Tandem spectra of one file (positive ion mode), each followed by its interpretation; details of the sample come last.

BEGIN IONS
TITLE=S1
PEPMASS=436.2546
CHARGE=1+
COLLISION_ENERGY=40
69.0345 11 C4H5O+
113.0603 100 C6H9O2+
END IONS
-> Likely formula C20H34O9 ([M+NH4]+, ion C20H38NO9+). Class: Carboxylic acids and derivatives. (p = 0.98). RT 8.7 min.
Structure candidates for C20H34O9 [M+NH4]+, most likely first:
- C=C(C)C(=O)OCCOCCOCCOCCOCCOCCOC(=O)C(=C)C: 56%
- not listed: 44%

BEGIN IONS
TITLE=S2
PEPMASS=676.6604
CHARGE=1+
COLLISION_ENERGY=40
55.0554 4 C4H7+
56.0504 9 C3H6N+
57.0710 5 C4H9+
67.0553 6 C5H7+
69.0709 4 C5H9+
79.0552 5 C6H7+
81.0708 7 C6H9+
82.0660 17 C5H8N+
93.0709 6 C7H9+
95.0860 4 C7H11+
96.0816 5 C6H10N+
121.1019 3
252.2692 15 C17H34N+
264.2690 100
282.2795 9
292.2993 3
301.7716 5
301.8131 4
646.6503 3
658.6523 7 C44H84NO2+ (loss of H2O)
676.6641 4 C44H86NO3+ (precursor)
END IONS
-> ceramide; Cer 18:1;O2/26:1; C44H85NO3; [M+H]+. Double-bond positions are not determined. RT 8.8 min.

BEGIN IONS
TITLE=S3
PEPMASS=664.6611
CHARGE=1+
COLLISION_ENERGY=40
55.0553 3
56.0504 5 C3H6N+
57.0708 14 C4H9+
67.0551 6 C5H7+
69.0711 4
79.0553 5 C6H7+
81.0707 5 C6H9+
82.0660 21 C5H8N+
93.0710 5 C7H9+
95.0863 5 C7H11+
96.0818 4
102.1284 8 C6H16N+
252.2689 8
264.2690 100
278.2848 8
282.2802 10 C18H36NO+
327.0786 10
328.0826 9
341.3056 4
383.1437 6
384.1467 7
439.2084 5
440.2083 8
496.2702 8
552.3338 10
608.3950 8
646.6520 9 C43H84NO2+ (loss of H2O)
END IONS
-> [M+H]+ of Cer 18:1;O2/25:0, C43H85NO3 (rule-based lipid annotation). Double-bond positions are not determined. RT 8.7 min.

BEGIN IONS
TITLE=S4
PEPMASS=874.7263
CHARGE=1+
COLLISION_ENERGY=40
71.0739 4
86.0972 34 C5H12N+
125.0002 22 C2H6O4P+
184.0737 100 C5H15NO4P+
END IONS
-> Fragments are those of a phosphatidylcholine. Mass fits PC 42:0, C50H100NO8P, as [M+H]+. Only the total of carbons and double bonds is known. RT 8.7 min.

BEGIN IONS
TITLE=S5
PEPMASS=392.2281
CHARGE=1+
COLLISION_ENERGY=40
69.0344 11 C4H5O+
113.0602 100 C6H9O2+
149.0233 3
301.7987 3
END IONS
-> Likely formula C18H30O8 ([M+NH4]+, ion C18H34NO8+). (p = 0.98). RT 8.7 min.
Structure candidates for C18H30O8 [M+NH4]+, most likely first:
- C=C(C)C(=O)OCCOCCOCCOCCOCCOC(=O)C(=C)C: 53%
- not listed: 47%

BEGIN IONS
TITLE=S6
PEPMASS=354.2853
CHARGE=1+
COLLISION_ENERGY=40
55.0554 3
57.0709 6 C4H9+
59.0501 40 C3H7O+
87.0449 13 C4H7O2+
103.0761 100 C5H11O2+
119.0712 3
163.1335 4
175.1335 4
301.8029 5
END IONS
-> Likely formula C17H36O6 ([M+NH4]+, ion C17H40NO6+). Class: Organooxygen compounds. (p = 0.95). RT 8.7 min.
Structure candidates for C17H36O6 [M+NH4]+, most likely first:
- CCCCOCCOCCOCOCCOCCOCCCC: 38%
- not listed: 62%

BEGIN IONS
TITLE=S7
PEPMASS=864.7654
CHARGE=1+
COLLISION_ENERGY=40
67.0551 68 C5H7+
69.0669 11
69.0707 58 C5H9+
71.0863 14 C5H11+
79.0552 18 C6H7+
81.0707 68 C6H9+
83.0864 37 C6H11+
85.1020 11 C6H13+
88.1127 23
93.0709 24 C7H9+
95.0861 67 C7H11+
97.1016 14 C7H13+
107.0860 16 C8H11+
109.1019 25 C8H13+
121.1020 30 C9H13+
123.1175 15 C9H15+
135.1174 16 C10H15+
188.1030 13
283.0962 11
292.1425 11
367.7634 14
547.4719 48
549.4869 37
565.4780 17
575.5076 100 C37H67O4+
577.5188 34
591.4952 13
END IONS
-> The ion is C53H102NO7+. (p = 0.92). RT 8.8 min.

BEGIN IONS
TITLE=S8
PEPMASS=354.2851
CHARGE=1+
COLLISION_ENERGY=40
57.0707 6 C4H9+
59.0501 33 C3H7O+
87.0448 13 C4H7O2+
101.0970 4
103.0760 100 C5H11O2+
119.0709 3
175.1335 5 C9H19O3+
301.7851 4
END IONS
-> Likely formula C17H36O6 ([M+NH4]+, ion C17H40NO6+). Class: Organooxygen compounds. (p = 0.95). RT 8.8 min.
Structure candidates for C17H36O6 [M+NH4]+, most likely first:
- CCCCOCCOCCOCOCCOCCOCCCC: 38%
- not listed: 62%

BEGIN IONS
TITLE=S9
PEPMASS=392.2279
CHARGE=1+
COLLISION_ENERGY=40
69.0344 11 C4H5O+
113.0603 100 C6H9O2+
149.0238 4
END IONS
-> Likely formula C18H30O8 ([M+NH4]+, ion C18H34NO8+). (p = 0.98). RT 8.8 min.
Structure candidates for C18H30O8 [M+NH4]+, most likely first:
- C=C(C)C(=O)OCCOCCOCCOCCOCCOC(=O)C(=C)C: 53%
- not listed: 47%

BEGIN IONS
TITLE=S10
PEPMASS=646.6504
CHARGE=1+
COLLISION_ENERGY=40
56.0504 5 C3H6N+
57.0708 3
67.0551 5 C5H7+
79.0551 4
81.0709 4 C6H9+
82.0660 18 C5H8N+
95.0862 3
96.0817 4
252.2693 8 C17H34N+
264.2689 100
278.2838 6
282.2794 11
646.6563 8 C43H84NO2+ (precursor)
END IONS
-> Fragments are those of a ceramide. Mass fits Cer 18:1;O2/25:0, C43H85NO3, as [M+H-H2O]+. RT 8.7 min.

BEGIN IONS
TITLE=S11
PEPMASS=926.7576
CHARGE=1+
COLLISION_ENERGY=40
71.0738 4
86.0972 27 C5H12N+
98.9847 3
125.0002 20 C2H6O4P+
184.0736 100 C5H15NO4P+
END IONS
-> Level 3: PC 46:2 | C54H104NO8P | [M+H]+. RT 8.8 min.

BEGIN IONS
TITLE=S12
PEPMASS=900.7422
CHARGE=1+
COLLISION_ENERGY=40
71.0738 4
86.0972 30 C5H12N+
98.9848 3
125.0002 22 C2H6O4P+
184.0736 100 C5H15NO4P+
END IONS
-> Lipid: PC 44:1 (C52H102NO8P, [M+H]+). Only the total of carbons and double bonds is known. RT 8.7 min.

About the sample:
Organism: Homo sapiens
Instrument: Thermo Q Exactive HF hybrid Orbitrap
Study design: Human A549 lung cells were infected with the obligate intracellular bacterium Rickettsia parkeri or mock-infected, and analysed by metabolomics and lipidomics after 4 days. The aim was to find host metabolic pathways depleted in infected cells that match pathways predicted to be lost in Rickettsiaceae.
Material: A549 cells
Strain: A549
Time: 4 days
Treatment: mock infection (DMEM only)
Title: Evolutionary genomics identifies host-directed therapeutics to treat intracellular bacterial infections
